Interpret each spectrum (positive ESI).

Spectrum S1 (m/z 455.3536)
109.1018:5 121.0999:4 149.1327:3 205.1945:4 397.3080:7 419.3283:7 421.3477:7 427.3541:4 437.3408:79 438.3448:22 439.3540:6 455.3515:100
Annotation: Ion formula C30H47O3+; adduct and structure open. Confidence 1.00. Retention 695 s.
Fragment ions: m/z 455.3515 C30H47O3+ (precursor); m/z 437.3408 C30H45O2+ (H2O lost); m/z 397.3080 C27H41O2+ (C3H6O lost); m/z 205.1945 C15H25+; m/z 109.1018 C8H13+

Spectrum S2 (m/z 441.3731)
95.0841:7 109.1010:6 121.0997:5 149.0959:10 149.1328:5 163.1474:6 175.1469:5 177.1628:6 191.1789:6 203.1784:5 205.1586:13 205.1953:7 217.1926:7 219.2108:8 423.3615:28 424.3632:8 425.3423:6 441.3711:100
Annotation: Ion formula C30H49O2+; adduct and structure open. Class: Prenol lipids. Confidence 1.00. Retention 698 s.
Fragment ions: m/z 441.3711 C30H49O2+ (precursor); m/z 425.3423 C29H45O2+ (CH4 lost); m/z 423.3615 C30H47O+ (H2O lost); m/z 219.2108 C16H27+; m/z 205.1953 C15H25+; m/z 205.1586 C14H21O+; m/z 203.1784 C15H23+; m/z 191.1789 C14H23+; m/z 177.1628 C13H21+; m/z 149.0959 C10H13O+; m/z 109.1010 C8H13+

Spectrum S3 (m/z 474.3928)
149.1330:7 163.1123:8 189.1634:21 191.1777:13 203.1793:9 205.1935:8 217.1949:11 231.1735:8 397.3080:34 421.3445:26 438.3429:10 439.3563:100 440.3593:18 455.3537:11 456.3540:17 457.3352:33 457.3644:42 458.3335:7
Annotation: Likely formula C30H48O3 ([M+NH4]+, ion C30H52NO3+). Confidence 0.94. Retention 698 s.
Fragment ions: m/z 439.3563 C30H47O2+ (H2O + NH3 lost); m/z 421.3445 C30H45O+ (2 H2O + NH3 lost); m/z 397.3080 C27H41O2+ (C3H11NO lost); m/z 231.1735 C16H23O+; m/z 217.1949 C16H25+; m/z 203.1793 C15H23+; m/z 189.1634 C14H21+; m/z 163.1123 C11H15O+

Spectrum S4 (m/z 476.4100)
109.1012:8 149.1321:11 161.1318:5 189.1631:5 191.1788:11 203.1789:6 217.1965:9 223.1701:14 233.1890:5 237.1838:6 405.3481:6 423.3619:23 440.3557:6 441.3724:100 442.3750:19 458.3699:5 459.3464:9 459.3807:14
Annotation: Ion formula C30H54NO3+; adduct and structure open. Confidence 1.00. Retention 699 s.
Fragment ions: m/z 459.3807 C30H51O3+ (NH3 lost); m/z 441.3724 C30H49O2+ (H2O + NH3 lost); m/z 423.3619 C30H47O+ (2 H2O + NH3 lost); m/z 237.1838 C15H25O2+; m/z 233.1890 C16H25O+; m/z 223.1701 C14H23O2+; m/z 203.1789 C15H23+; m/z 191.1788 C14H23+; m/z 189.1631 C14H21+; m/z 109.1012 C8H13+

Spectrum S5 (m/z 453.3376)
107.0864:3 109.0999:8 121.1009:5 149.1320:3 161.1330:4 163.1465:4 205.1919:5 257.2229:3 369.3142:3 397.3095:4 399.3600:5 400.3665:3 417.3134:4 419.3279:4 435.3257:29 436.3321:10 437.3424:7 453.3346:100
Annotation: Ion formula C30H45O3+; adduct and structure open. Confidence 0.97. Retention 700 s.
Fragment ions: m/z 453.3346 C30H45O3+ (precursor); m/z 436.3321 C30H44O2+•; m/z 435.3257 C30H43O2+ (H2O lost); m/z 417.3134 C30H41O+ (2 H2O lost); m/z 397.3095 C27H41O2+ (C3H4O lost); m/z 369.3142 C26H41O+ (C4H4O2 lost); m/z 107.0864 C8H11+

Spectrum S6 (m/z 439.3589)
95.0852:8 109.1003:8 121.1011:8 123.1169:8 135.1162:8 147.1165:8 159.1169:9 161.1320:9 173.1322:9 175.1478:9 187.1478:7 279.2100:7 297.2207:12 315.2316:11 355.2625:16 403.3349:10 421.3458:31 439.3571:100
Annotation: Best ion formula, uncertain: C30H47O2+. Confidence 0.72. Retention 701 s.
Fragment ions: m/z 439.3571 C30H47O2+ (precursor); m/z 421.3458 C30H45O+ (H2O lost); m/z 403.3349 C30H43+ (2 H2O lost); m/z 355.2625 C24H35O2+ (C6H12 lost); m/z 315.2316 C21H31O2+; m/z 297.2207 C21H29O+; m/z 279.2100 C21H27+; m/z 187.1478 C14H19+; m/z 173.1322 C13H17+; m/z 159.1169 C12H15+; m/z 109.1003 C8H13+; m/z 95.0852 C7H11+

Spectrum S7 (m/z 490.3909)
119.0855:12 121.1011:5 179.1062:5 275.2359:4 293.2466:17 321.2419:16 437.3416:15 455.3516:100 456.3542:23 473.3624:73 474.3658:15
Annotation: Likely formula C30H48O4 ([M+NH4]+, ion C30H52NO4+). Confidence 0.99. Retention 703 s.
Fragment ions: m/z 473.3624 C30H49O4+ (NH3 lost); m/z 455.3516 C30H47O3+ (H2O + NH3 lost); m/z 437.3416 C30H45O2+ (2 H2O + NH3 lost); m/z 321.2419 C20H33O3+; m/z 293.2466 C19H33O2+; m/z 275.2359 C19H31O+; m/z 179.1062 C11H15O2+; m/z 119.0855 C9H11+

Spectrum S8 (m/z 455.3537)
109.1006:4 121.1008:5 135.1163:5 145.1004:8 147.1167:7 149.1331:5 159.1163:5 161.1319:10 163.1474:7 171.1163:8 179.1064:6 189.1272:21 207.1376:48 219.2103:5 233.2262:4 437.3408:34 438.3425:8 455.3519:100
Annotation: Ion formula C30H47O3+; adduct and structure open. Confidence 1.00. Retention 703 s.
Fragment ions: m/z 455.3519 C30H47O3+ (precursor); m/z 437.3408 C30H45O2+ (H2O lost); m/z 233.2262 C17H29+; m/z 219.2103 C16H27+; m/z 207.1376 C13H19O2+; m/z 189.1272 C13H17O+; m/z 179.1064 C11H15O2+; m/z 171.1163 C13H15+; m/z 159.1163 C12H15+; m/z 145.1004 C11H13+; m/z 109.1006 C8H13+

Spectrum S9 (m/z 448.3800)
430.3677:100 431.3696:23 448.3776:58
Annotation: Ion formula C28H50NO3+; adduct and structure open. Confidence 0.94. Retention 707 s.
Fragment ions: m/z 448.3776 C28H50NO3+ (precursor); m/z 430.3677 C28H48NO2+ (H2O lost)

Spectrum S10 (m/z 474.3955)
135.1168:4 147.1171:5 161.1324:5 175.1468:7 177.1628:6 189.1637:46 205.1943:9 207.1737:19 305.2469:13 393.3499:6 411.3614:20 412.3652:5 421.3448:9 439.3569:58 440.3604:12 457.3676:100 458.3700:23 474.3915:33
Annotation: Ion formula C30H52NO3+; adduct and structure open. Confidence 1.00. Retention 707 s.
Fragment ions: m/z 474.3915 C30H52NO3+ (precursor); m/z 457.3676 C30H49O3+ (NH3 lost); m/z 439.3569 C30H47O2+ (H2O + NH3 lost); m/z 421.3448 C30H45O+ (2 H2O + NH3 lost); m/z 411.3614 C29H47O+ (CH5NO2 lost); m/z 393.3499 C29H45+ (CH7NO3 lost); m/z 305.2469 C20H33O2+; m/z 207.1737 C14H23O+; m/z 205.1943 C15H25+; m/z 189.1637 C14H21+; m/z 177.1628 C13H21+

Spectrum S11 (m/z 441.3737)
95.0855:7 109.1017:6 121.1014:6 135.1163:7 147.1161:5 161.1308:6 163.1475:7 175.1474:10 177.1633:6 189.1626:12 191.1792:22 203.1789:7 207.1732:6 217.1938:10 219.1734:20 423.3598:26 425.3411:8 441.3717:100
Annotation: Ion formula C30H49O2+; adduct and structure open. Confidence 1.00. Retention 708 s.
Fragment ions: m/z 441.3717 C30H49O2+ (precursor); m/z 425.3411 C29H45O2+ (CH4 lost); m/z 423.3598 C30H47O+ (H2O lost); m/z 219.1734 C15H23O+; m/z 207.1732 C14H23O+; m/z 203.1789 C15H23+; m/z 191.1792 C14H23+; m/z 177.1633 C13H21+; m/z 109.1017 C8H13+; m/z 95.0855 C7H11+

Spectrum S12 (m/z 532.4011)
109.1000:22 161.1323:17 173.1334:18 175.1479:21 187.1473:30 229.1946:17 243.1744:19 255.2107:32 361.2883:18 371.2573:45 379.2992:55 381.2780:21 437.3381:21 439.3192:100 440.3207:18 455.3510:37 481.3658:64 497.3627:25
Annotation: Likely formula C32H50O5 ([M+NH4]+, ion C32H54NO5+). Confidence 0.90. Retention 708 s.
Fragment ions: m/z 497.3627 C32H49O4+ (H2O + NH3 lost); m/z 455.3510 C30H47O3+ (C2H7NO2 lost); m/z 439.3192 C29H43O3+ (C3H11NO2 lost); m/z 371.2573 C24H35O3+; m/z 255.2107 C19H27+; m/z 243.1744 C17H23O+; m/z 229.1946 C17H25+; m/z 187.1473 C14H19+; m/z 173.1334 C13H17+

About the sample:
Source given for the study: eudicotyledons
Mass spectrometer: Maxis II q-TOF
Preparation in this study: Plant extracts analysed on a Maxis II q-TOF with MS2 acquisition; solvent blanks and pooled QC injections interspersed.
Data set: Various plant parts
Repository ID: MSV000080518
